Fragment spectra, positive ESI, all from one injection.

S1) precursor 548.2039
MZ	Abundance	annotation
70.065	0.15	C4H8N+
84.081	0.12	C5H10N+
86.097	0.10	C5H12N+
91.054	0.33	C7H7+
119.049	0.23	C8H7O+
119.073	0.47
134.060	0.15	C8H8NO+
135.068	0.10
136.076	1.00	C8H10NO+
252.102	0.12	C16H14NO2+
269.128	0.49	C16H17N2O2+
311.138	0.10	C18H19N2O3+
315.133	0.17	C17H19N2O4+
357.144	0.24	C19H21N2O5+
385.139	0.51
461.169	0.10	C26H25N2O6+
520.208	0.13	C28H30N3O7+
548.199	0.15	precursor
Interpretation: Likely formula C29H29N3O8 ([M+H]+, ion C29H30N3O8+). (p = 0.97). Observed at 253 s.
Structure candidates for C29H29N3O8 [M+H]+, most likely first: CC(=O)NC1Cc2cccc(c2)Oc2cc(ccc2O)CC(C(=O)O)NC(=O)C(Cc2ccc(O)cc2)NC1=O: 26%; CC(=O)NC1Cc2ccc(cc2)Oc2cc(ccc2O)CC(C(=O)O)N=C(O)C(Cc2ccc(O)cc2)N=C1O: 19%; CC(=O)NC1Cc2ccc(O)c(c2)Oc2ccc(cc2)CC(C(=O)O)NC(=O)C(Cc2ccc(O)cc2)NC1=O (in silico): 3%; something else: 52%

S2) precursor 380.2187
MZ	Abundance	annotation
56.050	0.08	C3H6N+
69.070	0.06	C5H9+
70.065	0.05	C4H8N+
74.060	0.23	C3H8NO+
84.044	0.05	C4H6NO+
84.081	0.14	C5H10N+
86.096	0.51	C5H12N+
101.071	0.25	C4H9N2O+
120.081	0.11	C8H10N+
142.123	0.13	C8H16NO+
143.118	0.05	C7H15N2O+
166.086	0.07	C9H12NO2+
187.144	1.00	C9H19N2O2+
215.139	0.35	C10H19N2O3+
243.065	0.04
285.076	0.08
327.086	0.18
345.096	0.05
Interpretation: Likely formula C19H29N3O5 ([M+H]+, ion C19H30N3O5+). Class: Polypeptides. (p = 0.97). Observed at 241 s.
Structure candidates for C19H29N3O5 [M+H]+, most likely first: Thr-Ile-Phe, CCC(C)C(NC(=O)C(N)C(C)O)C(=O)NC(Cc1ccccc1)C(=O)O: 44%; Thr-Leu-Phe, CC(C)CC(NC(=O)C(N)C(C)O)C(=O)NC(Cc1ccccc1)C(=O)O: 7%; something else: 49%

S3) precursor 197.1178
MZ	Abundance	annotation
55.054	1.00	C4H7+
67.054	0.14	C5H7+
69.034	0.10	C4H5O+
69.070	0.16	C5H9+
81.070	0.19	C6H9+
83.049	0.51	C5H7O+
91.054	0.10	C7H7+
95.049	0.10	C6H7O+
95.086	0.18	C7H11+
97.065	0.12	C6H9O+
109.101	0.11	C8H13+
133.101	0.17	C10H13+
137.096	0.19	C9H13O+
141.070	0.11
151.112	0.13	C10H15O+
179.034	0.12
179.107	0.11	C11H15O2+
197.117	0.19	precursor
Interpretation: Ion formula C11H17O3+; adduct and structure open. (p = 0.96). Observed at 277 s.

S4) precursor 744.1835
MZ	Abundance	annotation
57.034	0.10	C3H5O+
70.065	0.61	C4H8N+
72.044	0.07	C3H6NO+
84.081	0.20	C5H10N+
86.060	0.09	C4H8NO+
86.096	0.14	C5H12N+
88.022	0.13	C3H6NS+
99.055	0.25	C4H7N2O+
114.037	0.08	C5H8NS+
117.037	0.09	C5H9OS+
132.048	0.13	C5H10NOS+
136.062	0.50
142.086	0.16
159.059	0.31
184.097	0.08
215.085	0.18
317.153	1.00
348.070	0.30
Interpretation: Ion formula C24H40N7O14P2S+; adduct and structure open. (p = 0.95). Observed at 213 s.

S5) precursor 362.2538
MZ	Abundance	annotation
55.055	0.47	C4H7+
67.054	0.56	C5H7+
69.070	0.48	C5H9+
79.054	0.54	C6H7+
81.070	0.99	C6H9+
91.054	0.37	C7H7+
93.070	0.47	C7H9+
95.060	0.40
95.085	0.38	C7H11+
97.065	0.36	C6H9O+
105.070	0.37	C8H9+
107.086	0.42	C8H11+
109.065	0.45	C7H9O+
121.101	0.41	C9H13+
173.118	0.31	C9H17O3+
291.195	1.00	C18H27O3+
309.206	0.95	C18H29O4+
318.217	0.59
Interpretation: Ion formula C18H36NO6+; adduct and structure open. (p = 1.00). Observed at 287 s.

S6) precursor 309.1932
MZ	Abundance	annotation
70.065	0.09	C4H8N+
72.081	0.32	C4H10N+
84.081	0.22	C5H10N+
85.065	0.02
86.096	0.07	C5H12N+
97.076	0.05	C5H9N2+
114.103	0.23	C5H12N3+
115.086	0.08	C5H11N2O+
116.071	0.03
130.086	0.05	C6H12NO2+
137.060	0.76	C8H9O2+
137.107	0.04	C8H13N2+
138.111	0.02
179.070	0.14	C10H11O3+
249.159	0.11	C14H21N2O2+
250.143	0.28	C14H20NO3+
292.166	0.12	C15H22N3O3+
309.192	1.00	precursor
Interpretation: Likely formula C15H24N4O3 ([M+H]+, ion C15H25N4O3+). (p = 0.94). Observed at 194 s.
Structure candidates for C15H24N4O3 [M+H]+, most likely first: COc1cc(CCC(=O)NCCCCNC(=N)N)ccc1O (in silico): 13%; COc1ccc(CCC(=O)NCCCCNC(=N)N)cc1O (in silico): 7%; something else: 80%

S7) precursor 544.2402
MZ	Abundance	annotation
70.065	0.16
84.081	0.16
86.097	0.18
123.044	0.17	C7H7O2+
185.132	0.17	C14H17+
199.076	0.18	C13H11O2+
199.112	0.15	C14H15O+
201.091	0.17	C13H13O2+
227.106	0.32	C15H15O2+
245.117	0.68	C15H17O3+
255.137	0.18	C17H19O2+
273.112	0.59	C16H17O4+
273.148	0.60	C17H21O3+
291.123	0.56	C16H19O5+
301.143	0.67	C18H21O4+
319.153	0.46	C18H23O5+
347.148	1.00	C19H23O6+
365.159	0.97	C19H25O7+
Interpretation: Likely formula C25H34O12 ([M+NH4]+, ion C25H38NO12+). (p = 0.97). Observed at 280 s.
Structure candidates for C25H34O12 [M+NH4]+, most likely first: C=C1CC23CC1(OC1OC(CO)C(O)C(O)C1O)CCC2C12CC(O)C(O)C(C)(C(=O)O1)C2C3C(=O)O: 10%; Phaseolus epsilon, C=C1CC23CC1(O)CCC2C12CC(OC4OC(CO)C(O)C(O)C4O)C(O)C(C)(C(=O)O1)C2C3C(=O)O: 4%; something else: 86%

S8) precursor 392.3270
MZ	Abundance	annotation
67.054	0.08	C5H7+
68.050	0.05	C4H6N+
79.054	0.06	C6H7+
81.070	0.07	C6H9+
83.060	0.06	C4H7N2+
84.081	0.11	C5H10N+
86.096	0.08	C5H12N+
91.054	0.06	C7H7+
93.070	0.05	C7H9+
95.060	0.44	C5H7N2+
96.044	0.09	C5H6NO+
105.070	0.06	C8H9+
109.076	0.05	C6H9N2+
345.290	0.19	C22H37N2O+
357.290	0.12	C23H37N2O+
363.301	0.27	C22H39N2O2+
375.301	0.17	C23H39N2O2+
392.327	1.00	precursor
Interpretation: Ion formula probably C23H42N3O2+. (p = 0.54). Observed at 316 s.

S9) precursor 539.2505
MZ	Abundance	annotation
70.065	0.27	C4H8N+
84.081	0.11	C5H10N+
86.096	0.06	C5H12N+
88.039	0.05	C3H6NO2+
102.055	0.12	C4H8NO2+
107.049	0.60	C7H7O+
116.071	0.50	C5H10NO2+
120.081	1.00	C8H10N+
130.065	0.70	C9H8N+
190.086	0.09	C11H12NO2+
232.097	0.05	C13H14NO3+
249.123	0.56	C13H17N2O3+
263.139	0.47	C14H19N2O3+
277.118	0.53	C14H17N2O4+
379.165	0.07
424.186	0.12	C23H26N3O5+
437.122	0.06
449.123	0.05
Interpretation: Likely formula C28H34N4O7 ([M+H]+, ion C28H35N4O7+). Class: Carboxylic acids and derivatives. (p = 0.99). Observed at 274 s.
Structure candidates for C28H34N4O7 [M+H]+, most likely first: NC(Cc1ccccc1)C(=O)NC(CCC(=O)O)C(=O)NC(Cc1ccccc1)C(=O)N1CCCC1C(=O)O (in silico): 12%; NC(CCC(=O)O)C(=O)NC(Cc1ccccc1)C(=O)NC(Cc1ccccc1)C(=O)N1CCCC1C(=O)O (in silico): 3%; something else: 85%

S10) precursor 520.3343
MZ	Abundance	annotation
70.065	0.10
72.081	0.04
84.081	0.09
86.096	0.05
87.044	0.09	C4H7O2+
89.060	1.00	C4H9O2+
107.049	0.17	C7H7O+
110.071	0.03
116.071	0.02
120.081	0.04
131.070	0.02
133.086	0.64	C6H13O3+
149.060	0.03
177.112	0.24	C8H17O4+
206.117	0.17	C12H16NO2+
220.133	0.03
221.138	0.05	C10H21O5+
503.307	0.16	C22H47O12+
Interpretation: Ion formula C22H50NO12+; adduct and structure open. Class: Organooxygen compounds. (p = 0.98). Observed at 247 s.

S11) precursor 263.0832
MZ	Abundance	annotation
67.054	0.02	C5H7+
70.065	0.13	C4H8N+
79.054	0.02
81.070	0.02	C6H9+
86.096	0.02
91.054	0.05
93.070	0.03
105.070	0.02
107.086	0.02
116.071	0.02
120.081	0.03
128.053	0.08
177.082	0.03	C10H10FN2+
204.033	0.15
217.078	0.02	C12H10FN2O+
222.043	0.02
245.072	0.08	C13H10FN2O2+
263.082	1.00	precursor
Interpretation: Ion formula C13H12FN2O3+; adduct and structure open. Class: Quinolines and derivatives. May be an in-source fragment. (p = 0.95). Observed at 268 s.

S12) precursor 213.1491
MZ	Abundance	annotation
55.054	0.05	C4H7+
67.054	0.07	C5H7+
69.070	0.04
70.065	0.09
79.054	0.15	C6H7+
81.070	0.07	C6H9+
83.049	0.04	C5H7O+
91.054	0.05	C7H7+
93.070	0.21	C7H9+
105.070	0.05	C8H9+
107.086	0.10	C8H11+
125.060	0.05	C7H9O2+
133.101	0.11	C10H13+
135.117	1.00	C10H15+
149.133	0.08	C11H17+
177.128	0.09	C12H17O+
195.138	0.11	C12H19O2+
213.145	0.04
Interpretation: Ion formula C12H21O3+; adduct and structure open. (p = 1.00). Observed at 238 s.

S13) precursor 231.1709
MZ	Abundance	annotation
55.055	0.10	C4H7+
56.050	0.02
69.070	0.02
70.065	0.02
72.081	1.00	C4H10N+
84.081	0.01
86.096	0.31	C5H12N+
100.076	0.05	C5H10NO+
101.060	0.02
118.086	0.05	C5H12NO2+
132.102	0.04	C6H14NO2+
168.138	0.02
185.165	0.02
190.050	0.01
214.144	0.05	C11H20NO3+
231.170	0.11	precursor
Interpretation: Likely formula C11H22N2O3 ([M+H]+, ion C11H23N2O3+). Class: Carboxylic acids and derivatives. (p = 1.00). Observed at 195 s.
Structure candidates for C11H22N2O3 [M+H]+, most likely first: Valylleucine, CC(C)CC(NC(=O)C(N)C(C)C)C(=O)O: 15%; ValylIsoleucine, CCC(C)C(NC(=O)C(N)C(C)C)C(=O)O: 9%; something else: 76%

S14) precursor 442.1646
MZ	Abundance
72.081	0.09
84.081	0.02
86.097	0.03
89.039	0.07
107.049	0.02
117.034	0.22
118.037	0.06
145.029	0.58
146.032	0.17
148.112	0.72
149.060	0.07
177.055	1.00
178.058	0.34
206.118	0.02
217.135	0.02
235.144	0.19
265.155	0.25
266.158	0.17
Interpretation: Unknown. Observed at 284 s.

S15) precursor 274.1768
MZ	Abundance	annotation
69.070	0.05	C5H9+
70.065	0.03
86.096	1.00	C5H12N+
96.044	0.01
101.071	0.33	C4H9N2O+
103.054	0.01
119.073	0.01
121.065	0.04	C8H9O+
129.066	0.12	C5H9N2O2+
140.034	0.02
146.118	0.74	C7H16NO2+
154.050	0.04
157.133	0.01
210.111	0.04
217.155	0.02
242.149	0.01
256.116	0.05
256.190	0.02
Interpretation: Likely formula C12H23N3O4 ([M+H]+, ion C12H24N3O4+). (p = 0.98). Observed at 220 s.
Structure candidates for C12H23N3O4 [M+H]+, most likely first: CCC(C)C(NC(=O)C(C)NC(=O)CN)C(=O)OC (in silico): 16%; something else: 84%

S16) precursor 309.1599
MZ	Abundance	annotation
55.054	0.05	C4H7+
67.054	0.06	C5H7+
79.054	0.05	C6H7+
81.070	0.09	C6H9+
91.054	0.04
93.070	0.05	C7H9+
95.086	0.05	C7H11+
107.049	0.14	C7H7O+
107.086	0.04	C8H11+
117.070	0.05	C9H9+
121.101	0.04	C9H13+
144.081	1.00	C10H10N+
161.107	0.07	C10H13N2+
206.083	0.05
263.082	0.11
273.184	0.06
291.196	0.07
309.160	0.07	precursor
Interpretation: Likely formula C19H20N2O2 ([M+H]+, ion C19H21N2O2+). Class: Indoles and derivatives. (p = 0.95). Observed at 311 s.
Structure candidates for C19H20N2O2 [M+H]+, most likely first: 3-(4-hydroxyphenyl)-N-[2-(1H-indol-3-yl)ethyl]propanamide, O=C(CCc1ccc(O)cc1)NCCc1c[nH]c2ccccc12 (in silico): 17%; something else: 83%

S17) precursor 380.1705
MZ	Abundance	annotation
74.060	0.04
84.081	0.13
86.096	0.11
103.054	0.09	C8H7+
120.081	0.08
123.044	0.23	C7H7O2+
131.049	0.19	C9H7O+
149.060	0.63	C9H9O2+
163.075	0.08	C10H11O2+
175.075	1.00	C11H11O2+
187.144	0.16
191.070	0.05	C11H11O3+
205.086	0.08	C12H13O3+
209.081	0.12	C11H13O4+
209.107	0.04
215.139	0.05
235.096	0.74	C13H15O4+
327.122	0.14	C19H19O5+
Interpretation: Likely formula C19H22O7 ([M+NH4]+, ion C19H26NO7+). (p = 0.98). Observed at 250 s.

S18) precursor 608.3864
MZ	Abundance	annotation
70.065	0.13
72.081	0.05
84.081	0.06
86.096	0.06
87.044	0.12	C4H7O2+
89.060	1.00	C4H9O2+
110.071	0.04
116.071	0.04
122.060	0.02
131.070	0.04	C6H11O3+
133.086	0.64	C6H13O3+
140.071	0.05
148.076	0.04
175.097	0.04
177.112	0.25	C8H17O4+
221.138	0.05	C10H21O5+
287.139	0.04
591.360	0.10	C26H55O14+
Interpretation: Ion formula C26H58NO14+; adduct and structure open. Class: Organooxygen compounds. (p = 0.99). Observed at 259 s.

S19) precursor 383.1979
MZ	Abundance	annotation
67.054	0.03
70.065	0.03
72.081	0.14	C4H10N+
79.054	0.03
81.070	0.04
84.081	0.08	C5H10N+
93.070	0.04	C7H9+
103.054	0.29	C8H7+
105.070	0.04
123.044	0.05	C7H7O2+
131.049	1.00	C9H7O+
202.123	0.12	C13H16NO+
219.149	0.13	C13H19N2O+
236.128	0.06	C13H18NO3+
253.155	0.07	C13H21N2O3+
279.135	0.06
301.154	0.04	C17H21N2O3+
383.195	0.25	precursor
Interpretation: Likely formula C22H26N2O4 ([M+H]+, ion C22H27N2O4+). Class: Cinnamic acids and derivatives. (p = 0.93). Observed at 297 s.
Structure candidates for C22H26N2O4 [M+H]+, most likely first: O=C(C=Cc1ccccc1)NCCCCNC(=O)CCc1ccc(O)c(O)c1 (in silico): 19%; something else: 81%

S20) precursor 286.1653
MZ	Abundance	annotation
71.049	0.21	C4H7O+
83.049	0.22	C5H7O+
93.070	0.25	C7H9+
97.065	0.21	C6H9O+
105.070	0.35	C8H9+
107.086	0.30	C8H11+
125.060	0.50	C7H9O2+
131.085	0.19	C10H11+
143.070	1.00	C7H11O3+
145.101	0.57	C11H13+
159.117	0.18	C12H15+
163.112	0.18	C11H15O+
187.112	0.26	C13H15O+
191.106	0.28	C12H15O2+
205.122	0.27	C13H17O2+
233.118	0.25	C14H17O3+
251.127	0.19	C14H19O4+
271.055	0.22
Interpretation: Likely formula C14H20O5 ([M+NH4]+, ion C14H24NO5+). (p = 0.99). Observed at 300 s.

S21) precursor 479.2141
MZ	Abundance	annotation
56.050	0.03
70.065	0.22	C4H8N+
72.081	0.03
74.060	0.04	C3H8NO+
84.081	0.12	C5H10N+
86.096	0.07	C5H12N+
98.060	0.04	C5H8NO+
107.049	0.04
116.071	0.31	C5H10NO2+
120.081	1.00	C8H10N+
126.055	0.06	C6H8NO2+
189.087	0.03
199.071	0.04	C8H11N2O4+
217.081	0.04
263.139	0.13	C14H19N2O3+
319.130	0.03
346.139	0.14	C17H20N3O5+
364.150	0.05	C17H22N3O6+
Interpretation: Likely formula C22H30N4O8 ([M+H]+, ion C22H31N4O8+). (p = 0.99). Observed at 229 s.

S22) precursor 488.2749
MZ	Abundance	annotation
70.065	0.53	C4H8N+
72.081	0.48	C4H10N+
84.044	0.08	C4H6NO+
84.081	0.36	C5H10N+
86.096	0.28	C5H12N+
100.076	0.10	C5H10NO+
102.055	0.05	C4H8NO2+
112.112	0.06	C7H14N+
116.071	0.10	C5H10NO2+
123.044	0.24	C7H7O2+
137.060	0.69	C8H9O2+
165.055	0.10	C9H9O3+
179.070	0.11	C10H11O3+
222.112	0.17	C12H16NO3+
235.144	0.06	C13H19N2O2+
236.128	0.66	C13H18NO3+
471.249	0.08	C26H35N2O6+
488.275	1.00	precursor
Interpretation: Ion formula C26H38N3O6+; adduct and structure open. Class: Phenols. (p = 0.98). Observed at 225 s.

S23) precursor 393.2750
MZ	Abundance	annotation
55.054	0.19	C4H7+
67.054	0.43	C5H7+
70.065	1.00	C4H8N+
79.054	0.43	C6H7+
81.070	0.33	C6H9+
84.081	0.33	C5H10N+
87.092	0.27	C4H11N2+
91.054	0.32	C7H7+
93.070	0.38	C7H9+
95.049	0.25	C6H7O+
95.086	0.31	C7H11+
105.070	0.32	C8H9+
107.086	0.24	C8H11+
121.101	0.26	C9H13+
131.085	0.20	C10H11+
357.253	0.29	C22H33N2O2+
375.263	0.62	C22H35N2O3+
393.272	0.66	precursor
Interpretation: Ion formula C22H37N2O4+; adduct and structure open. (p = 0.99). Observed at 312 s.

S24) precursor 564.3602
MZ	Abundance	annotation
70.065	0.10
72.081	0.03
84.044	0.02
84.081	0.08
86.096	0.08
87.044	0.08	C4H7O2+
89.060	1.00	C4H9O2+
110.071	0.03
116.071	0.02
120.081	0.02
131.070	0.03
133.086	0.56	C6H13O3+
175.097	0.02
177.112	0.20	C8H17O4+
221.138	0.04
265.164	0.02
283.175	0.02
547.331	0.13	C24H51O13+
Interpretation: Ion formula C24H54NO13+; adduct and structure open. Class: Organooxygen compounds. (p = 1.00). Observed at 253 s.

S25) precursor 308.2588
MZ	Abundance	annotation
55.055	0.14	C4H7+
57.070	0.09	C4H9+
60.045	0.10	C2H6NO+
67.054	0.09	C5H7+
69.070	0.15	C5H9+
79.054	0.10	C6H7+
80.049	0.07	C5H6N+
81.070	0.21	C6H9+
82.065	0.29	C5H8N+
91.054	0.09	C7H7+
93.070	0.14	C7H9+
94.065	0.10	C6H8N+
95.086	0.12	C7H11+
105.070	0.07	C8H9+
107.085	0.11	C8H11+
112.076	0.07	C6H10NO+
263.082	0.13
308.258	1.00	precursor
Interpretation: Ion formula C19H34NO2+; adduct and structure open. Another ion of the same compound would help confirm this. (p = 0.92). Observed at 298 s.

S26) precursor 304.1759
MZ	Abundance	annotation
67.054	0.12	C5H7+
79.054	0.09	C6H7+
81.070	0.25	C6H9+
93.070	0.16	C7H9+
95.085	0.10	C7H11+
105.070	0.32	C8H9+
107.086	0.25	C8H11+
119.086	0.13	C9H11+
121.065	0.14	C8H9O+
121.101	0.17	C9H13+
135.117	0.10	C10H15+
145.101	0.34	C11H13+
163.112	1.00	C11H15O+
180.102	0.11
181.105	0.09	C7H17O5+
191.107	0.33	C12H15O2+
209.117	0.90	C12H17O3+
227.128	0.14	C12H19O4+
Interpretation: Likely formula C14H22O6 ([M+NH4]+, ion C14H26NO6+). (p = 0.99). Observed at 309 s.

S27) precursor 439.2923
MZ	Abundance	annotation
70.065	0.69	C4H8N+
72.081	0.30	C4H10N+
84.081	0.15	C5H10N+
86.096	1.00	C5H12N+
98.060	0.19	C5H8NO+
116.071	0.20	C5H10NO2+
126.055	0.10	C6H8NO2+
147.044	0.18	C9H7O2+
183.149	0.29	C10H19N2O+
201.053	0.64	C12H9O3+
211.144	0.21	C11H19N2O2+
256.060	0.45
291.066	0.10
323.091	0.29
324.227	0.16	C17H30N3O3+
326.207	0.12	C16H28N3O4+
422.159	0.20
439.295	0.31	precursor
Interpretation: Likely formula C22H38N4O5 ([M+H]+, ion C22H39N4O5+). Class: Polypeptides. (p = 0.97). Observed at 236 s.

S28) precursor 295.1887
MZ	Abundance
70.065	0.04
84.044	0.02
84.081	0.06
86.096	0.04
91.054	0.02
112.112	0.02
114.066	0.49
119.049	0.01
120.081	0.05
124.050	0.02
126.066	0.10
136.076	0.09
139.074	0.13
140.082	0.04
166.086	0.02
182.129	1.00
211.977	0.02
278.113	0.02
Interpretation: Unknown. Observed at 191 s.

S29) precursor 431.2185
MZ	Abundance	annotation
70.065	0.14	C4H8N+
71.049	0.05	C4H7O+
72.081	1.00	C4H10N+
84.081	0.19	C5H10N+
86.096	0.29	C5H12N+
107.049	0.07	C7H7O+
116.070	0.05	C5H10NO2+
123.044	0.50	C7H7O2+
137.060	0.69	C8H9O2+
142.086	0.06	C7H12NO2+
165.055	0.20	C9H9O3+
179.070	0.09	C10H11O3+
236.128	0.48	C13H18NO3+
250.144	0.39	C14H20NO3+
253.154	0.32	C13H21N2O3+
267.170	0.31	C14H23N2O3+
333.167	0.19	C19H25O5+
431.217	0.59	precursor
Interpretation: Likely formula C23H30N2O6 ([M+H]+, ion C23H31N2O6+). Class: Phenols. (p = 0.98). Observed at 254 s.
Structure candidates for C23H30N2O6 [M+H]+, most likely first: COc1cc(CCC(=O)NCCCCNC(=O)CCc2ccc(O)c(O)c2)ccc1O (in silico): 20%; COc1ccc(CCC(=O)NCCCCNC(=O)CCc2ccc(O)c(O)c2)cc1O (in silico): 3%; something else: 77%

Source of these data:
Organism: Mus musculus
Acquired on: Q Exactive
Study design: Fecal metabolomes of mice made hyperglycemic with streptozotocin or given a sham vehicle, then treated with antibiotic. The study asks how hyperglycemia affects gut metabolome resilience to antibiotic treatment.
Strain: C57BL/6J
Method: Q Exactive
Material: feces
Data set: Hyperglycemic Gut Antibiotic Resilience
Repository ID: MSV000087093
